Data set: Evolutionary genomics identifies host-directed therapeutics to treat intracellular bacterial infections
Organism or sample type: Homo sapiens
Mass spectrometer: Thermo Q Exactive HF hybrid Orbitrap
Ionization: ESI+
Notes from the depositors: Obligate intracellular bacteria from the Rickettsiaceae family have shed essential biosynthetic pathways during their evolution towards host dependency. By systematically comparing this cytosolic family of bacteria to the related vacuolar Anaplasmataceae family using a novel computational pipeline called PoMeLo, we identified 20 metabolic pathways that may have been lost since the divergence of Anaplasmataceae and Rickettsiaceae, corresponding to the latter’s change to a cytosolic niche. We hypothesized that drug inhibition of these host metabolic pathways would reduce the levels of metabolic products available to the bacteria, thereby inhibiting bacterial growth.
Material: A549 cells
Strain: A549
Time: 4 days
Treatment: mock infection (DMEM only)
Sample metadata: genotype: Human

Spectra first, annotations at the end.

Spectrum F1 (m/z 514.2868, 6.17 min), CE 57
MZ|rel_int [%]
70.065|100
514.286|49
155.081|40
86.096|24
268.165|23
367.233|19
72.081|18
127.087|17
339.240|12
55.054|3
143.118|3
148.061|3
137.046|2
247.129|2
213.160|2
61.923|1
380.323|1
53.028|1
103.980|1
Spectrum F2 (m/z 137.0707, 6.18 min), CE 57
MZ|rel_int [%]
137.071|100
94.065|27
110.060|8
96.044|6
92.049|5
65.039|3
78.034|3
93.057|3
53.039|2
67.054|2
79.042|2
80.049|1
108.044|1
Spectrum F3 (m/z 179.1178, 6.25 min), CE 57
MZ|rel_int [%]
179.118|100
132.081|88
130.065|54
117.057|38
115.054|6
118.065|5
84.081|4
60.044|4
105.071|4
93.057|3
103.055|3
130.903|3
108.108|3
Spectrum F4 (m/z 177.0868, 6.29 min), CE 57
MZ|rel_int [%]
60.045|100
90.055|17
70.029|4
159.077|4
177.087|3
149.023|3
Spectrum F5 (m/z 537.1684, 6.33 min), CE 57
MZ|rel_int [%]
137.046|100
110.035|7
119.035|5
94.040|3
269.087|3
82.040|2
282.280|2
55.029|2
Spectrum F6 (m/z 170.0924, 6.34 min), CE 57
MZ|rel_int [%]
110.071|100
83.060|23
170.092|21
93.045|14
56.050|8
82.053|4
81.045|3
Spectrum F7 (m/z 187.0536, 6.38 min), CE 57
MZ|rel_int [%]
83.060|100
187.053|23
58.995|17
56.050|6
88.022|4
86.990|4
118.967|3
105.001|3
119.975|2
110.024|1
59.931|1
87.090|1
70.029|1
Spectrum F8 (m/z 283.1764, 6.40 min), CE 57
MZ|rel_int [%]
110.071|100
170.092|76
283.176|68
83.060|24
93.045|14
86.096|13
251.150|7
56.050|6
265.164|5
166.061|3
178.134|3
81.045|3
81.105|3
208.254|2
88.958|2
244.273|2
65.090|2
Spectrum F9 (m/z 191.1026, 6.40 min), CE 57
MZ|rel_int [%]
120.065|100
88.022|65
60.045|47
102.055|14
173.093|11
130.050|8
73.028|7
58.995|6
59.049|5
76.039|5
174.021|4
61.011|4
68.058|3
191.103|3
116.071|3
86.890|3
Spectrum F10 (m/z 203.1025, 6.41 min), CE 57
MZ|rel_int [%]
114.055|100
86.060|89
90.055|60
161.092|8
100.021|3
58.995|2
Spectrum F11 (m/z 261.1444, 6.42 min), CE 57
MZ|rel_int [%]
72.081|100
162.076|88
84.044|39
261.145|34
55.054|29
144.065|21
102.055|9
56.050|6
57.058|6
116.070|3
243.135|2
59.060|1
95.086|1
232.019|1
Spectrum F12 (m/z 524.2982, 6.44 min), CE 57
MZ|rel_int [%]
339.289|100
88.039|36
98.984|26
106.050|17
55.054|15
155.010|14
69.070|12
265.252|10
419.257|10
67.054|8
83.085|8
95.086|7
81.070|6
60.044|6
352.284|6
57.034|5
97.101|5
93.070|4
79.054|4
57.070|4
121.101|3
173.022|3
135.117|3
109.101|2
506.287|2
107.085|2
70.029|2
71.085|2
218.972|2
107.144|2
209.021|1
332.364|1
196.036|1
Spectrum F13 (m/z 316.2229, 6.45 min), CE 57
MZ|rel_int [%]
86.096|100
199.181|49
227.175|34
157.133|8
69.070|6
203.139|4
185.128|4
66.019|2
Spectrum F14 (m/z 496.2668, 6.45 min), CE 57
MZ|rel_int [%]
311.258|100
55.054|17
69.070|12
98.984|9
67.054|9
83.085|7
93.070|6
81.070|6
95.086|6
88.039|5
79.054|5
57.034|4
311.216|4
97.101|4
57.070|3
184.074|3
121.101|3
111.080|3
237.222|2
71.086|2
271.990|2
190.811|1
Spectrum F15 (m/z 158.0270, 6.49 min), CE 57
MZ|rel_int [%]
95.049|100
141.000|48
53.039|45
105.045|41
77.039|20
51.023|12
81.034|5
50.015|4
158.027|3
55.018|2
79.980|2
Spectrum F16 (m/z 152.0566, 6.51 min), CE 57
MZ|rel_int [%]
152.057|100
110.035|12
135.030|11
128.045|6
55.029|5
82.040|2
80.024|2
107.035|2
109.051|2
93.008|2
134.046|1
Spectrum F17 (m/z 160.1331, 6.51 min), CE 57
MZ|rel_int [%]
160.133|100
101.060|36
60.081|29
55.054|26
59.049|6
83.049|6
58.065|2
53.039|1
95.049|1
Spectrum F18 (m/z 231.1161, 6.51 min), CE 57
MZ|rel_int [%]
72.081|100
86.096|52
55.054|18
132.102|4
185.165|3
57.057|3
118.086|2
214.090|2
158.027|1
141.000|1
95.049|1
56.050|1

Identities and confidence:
F1 (514.2868): C23H40N5O8+; most likely C23H39N5O8 as [M+H]+. No structure assigned.
Peak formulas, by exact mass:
- 70.065 C4H8N+
- 72.081 C4H10N+
- 86.096 C5H12N+
- 127.087 C6H11N2O+
- 155.081 C7H11N2O2+
- 268.165 C13H22N3O3+
- 339.240 C17H31N4O3+
- 514.286 precursor
F2 (137.0707): 1-Methylnicotinamide, C7H9N2O, [M]+, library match (level 2). SMILES C[n+]1cccc(C(N)=O)c1.
Peak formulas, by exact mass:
- 53.039 C4H5+ loss of C3H4N2O
- 65.039 C5H5+ loss of C2H4N2O
- 67.054 C5H7+ loss of C2H2N2O
- 78.034 C5H4N+ loss of C2H5NO
- 80.049 C5H6N+ loss of C2H3NO
- 92.049 C6H6N+ loss of CH3NO
- 94.065 C6H8N+ loss of HNCO
- 96.044 C5H6NO+ loss of C2H3N
- 108.044 C6H6NO+ loss of CH3N
- 110.060 C6H8NO+ loss of HCN
- 137.071 precursor
F3 (179.1178): Ion formula C10H15N2O+; adduct and structure open. Class: Pyridines and derivatives.
Peak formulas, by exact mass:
- 60.044 C2H6NO+
- 84.081 C5H10N+ loss of C5H5NO
- 105.071 C8H9+ loss of C2H6N2O
- 115.054 C9H7+ loss of CH8N2O
- 117.057 C8H7N+•
- 118.065 C8H8N+ loss of C2H7NO
- 130.065 C9H8N+ loss of CH7NO
- 132.081 C9H10N+ loss of CH5NO
- 179.118 precursor
F4 (177.0868): C6H13N2O4+; most likely C6H12N2O4 as [M+H]+. No structure assigned.
Ranked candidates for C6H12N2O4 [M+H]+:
- H-ser-ala-oh, CC(NC(=O)C(N)CO)C(=O)O (0.46)
- other (0.54)
Peak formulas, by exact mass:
- 60.045 C2H6NO+
- 90.055 C3H8NO2+ loss of C3H5NO2
- 177.087 precursor
F5 (537.1684): Ion formula C20H25N8O10+; adduct and structure open. Class: Purine nucleosides.
Ranked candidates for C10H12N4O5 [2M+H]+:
- Inosine, O=c1nc[nH]c2c1ncn2C1OC(CO)C(O)C1O (0.30)
- other (0.70)
Peak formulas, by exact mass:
- 110.035 C4H4N3O+
- 119.035 C5H3N4+
- 137.046 C5H5N4O+
F6 (170.0924): Histidine methyl ester, C7H11N3O2, [M+H]+, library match (level 2). SMILES COC(=O)C(N)Cc1cnc[nH]1. Compound class: Organic acids and derivatives > Carboxylic acids and derivatives. May be an in-source fragment of F8.
Peak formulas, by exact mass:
- 56.050 C3H6N+
- 81.045 C4H5N2+ from *Cc1cnc[nH]1
- 83.060 C4H7N2+ from *Cc1cnc[nH]1
- 93.045 C5H5N2+ loss of C2H7NO2
- 110.071 C5H8N3+ histidine immonium
- 170.092 precursor
F7 (187.0536): Ion formula C7H11N2O2S+; adduct and structure open.
Ranked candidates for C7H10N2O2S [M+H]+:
- CC=C(N)C1=NC(C(=O)O)CS1 (0.41)
- O=C(O)C(CS)Nc1ccc[nH]1 (in silico) (0.05)
- other (0.54)
Peak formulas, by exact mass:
- 56.050 C3H6N+
- 58.995 C2H3S+
- 83.060 C4H7N2+
- 88.022 C3H6NS+ loss of C4H5NO2
- 187.053 precursor
F8 (283.1764): C13H23N4O3+; most likely C13H22N4O3 as [M+H]+. No structure assigned.
Ranked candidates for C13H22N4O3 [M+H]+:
- COC(=O)C(Cc1cnc[nH]1)NC(=O)C(N)CC(C)C (in silico) (0.19)
- other (0.81)
Peak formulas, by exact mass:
- 56.050 C3H6N+
- 83.060 C4H7N2+
- 86.096 C5H12N+
- 93.045 C5H5N2+
- 110.071 C5H8N3+
- 170.092 C7H12N3O2+
- 251.150 C12H19N4O2+ loss of CH4O
- 283.176 precursor
F9 (191.1026): C7H15N2O4+; most likely C7H14N2O4 as [M+H]+. No structure assigned. Class: Carboxylic acids and derivatives.
Ranked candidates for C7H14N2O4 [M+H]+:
- COC(=O)C(CO)NC(=O)C(C)N (in silico) (0.11)
- other (0.89)
Peak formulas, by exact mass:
- 59.049 C3H7O+
- 60.045 C2H6NO+
- 73.028 C3H5O2+
- 76.039 C2H6NO2+
- 102.055 C4H8NO2+ loss of C3H7NO2
- 120.065 C4H10NO3+ loss of C3H5NO
- 130.050 C5H8NO3+ loss of C2H7NO
- 173.093 C7H13N2O3+ loss of H2O
- 191.103 precursor
F10 (203.1025): C8H15N2O4+; most likely C8H14N2O4 as [M+H]+. No structure assigned. Class: Carboxylic acids and derivatives.
Ranked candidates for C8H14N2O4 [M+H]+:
- 2-[[(2S)-2-acetamidopropanoyl]amino]propanoic acid, CC(=O)NC(C)C(=O)NC(C)C(=O)O (0.51)
- other (0.49)
Peak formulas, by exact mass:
- 86.060 C4H8NO+
- 90.055 C3H8NO2+
- 114.055 C5H8NO2+ loss of C3H7NO2
- 161.092 C6H13N2O3+ loss of C2H2O
F11 (261.1444): C11H21N2O5+; most likely C11H20N2O5 as [M+H]+. No structure assigned. Class: Carboxylic acids and derivatives.
Peak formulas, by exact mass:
- 55.054 C4H7+
- 56.050 C3H6N+
- 72.081 C4H10N+
- 84.044 C4H6NO+
- 102.055 C4H8NO2+
- 144.065 C6H10NO3+
- 162.076 C6H12NO4+ loss of C5H9NO
- 261.145 precursor
F12 (524.2982): Tentative: LPS 18:1 (C24H46NO9P, [M+H]+). Compound class: lysophosphatidylserine.
Peak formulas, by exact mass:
- 81.070 C6H9+
- 88.039 C3H6NO2+
- 93.070 C7H9+
- 98.984 H4O4P+
- 106.050 C3H8NO3+
- 109.101 C8H13+
- 121.101 C9H13+
- 155.010 C3H8O5P+
- 173.022 C3H10O6P+
- 265.252 C18H33O+
- 339.289 C21H39O3+
F13 (316.2229): C15H30N3O4+; most likely C15H29N3O4 as [M+H]+. No structure assigned.
Ranked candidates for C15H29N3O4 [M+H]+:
- Ile-Ile-Ala, CCC(C)C(N)C(=O)NC(C(=O)NC(C)C(=O)O)C(C)CC (0.09)
- Leu-Leu-Ala, CC(C)CC(N)C(=O)NC(CC(C)C)C(=O)NC(C)C(=O)O (0.06)
- Ile-Leu-Ala, CCC(C)C(N)C(=O)NC(CC(C)C)C(=O)NC(C)C(=O)O (0.06)
- Leu-Ile-Ala, CCC(C)C(NC(=O)C(N)CC(C)C)C(=O)NC(C)C(=O)O (0.05)
- other (0.74)
Peak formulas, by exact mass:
- 69.070 C5H9+
- 86.096 C5H12N+
- 157.133 C8H17N2O+
- 199.181 C11H23N2O+
- 203.139 C9H19N2O3+
- 227.175 C12H23N2O2+ loss of C3H7NO2
F14 (496.2668): Ion formula C22H43NO9P+; adduct and structure open.
Peak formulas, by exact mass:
- 55.054 C4H7+
- 57.034 C3H5O+
- 67.054 C5H7+
- 69.070 C5H9+
- 79.054 C6H7+
- 81.070 C6H9+
- 83.085 C6H11+
- 88.039 C3H6NO2+
- 93.070 C7H9+
- 95.086 C7H11+
- 98.984 H4O4P+
- 311.258 C19H35O3+
F15 (158.0270): C6H7NO2S, seen as [M+H]+. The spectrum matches Benzenesulfonamide, N=S(=O)(O)c1ccccc1 (MSI level 2).
Peak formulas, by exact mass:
- 51.023 C4H3+
- 53.039 C4H5+
- 55.018 C3H3O+
- 77.039 C6H5+ phenyl
- 81.034 C5H5O+ loss of CH3NOS
- 95.049 C6H7O+ loss of HNOS
- 141.000 C6H5O2S+ loss of NH3
- 158.027 precursor
F16 (152.0566): Neutral formula C5H5N5O ([M+H]+); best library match guanine, SMILES Nc1nc(=O)c2[nH]cnc2[nH]1.
Peak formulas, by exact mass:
- 55.029 C2H3N2+ loss of C3H3N3O
- 80.024 C3H2N3+ loss of C2H4N2O
- 82.040 C3H4N3+ loss of C2H2N2O
- 93.008 C4HN2O+ loss of CH5N3
- 107.035 C4H3N4+ loss of CH3NO
- 110.035 C4H4N3O+ loss of CH2N2
- 135.030 C5H3N4O+ loss of NH3
- 152.057 precursor
F17 (160.1331): Ion formula C8H18NO2+; adduct and structure open.
Peak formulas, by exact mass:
- 55.054 C4H7+
- 58.065 C3H8N+
- 59.049 C3H7O+
- 60.081 C3H10N+
- 83.049 C5H7O+ loss of C3H11NO
- 101.060 C5H9O2+ loss of C3H9N
- 160.133 precursor
F18 (231.1161): Ion formula C10H19N2O2S+; adduct and structure open.
Peak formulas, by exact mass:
- 55.054 C4H7+
- 72.081 C4H10N+
- 86.096 C5H12N+
- 132.102 C6H14NO2+ loss of C4H5NS
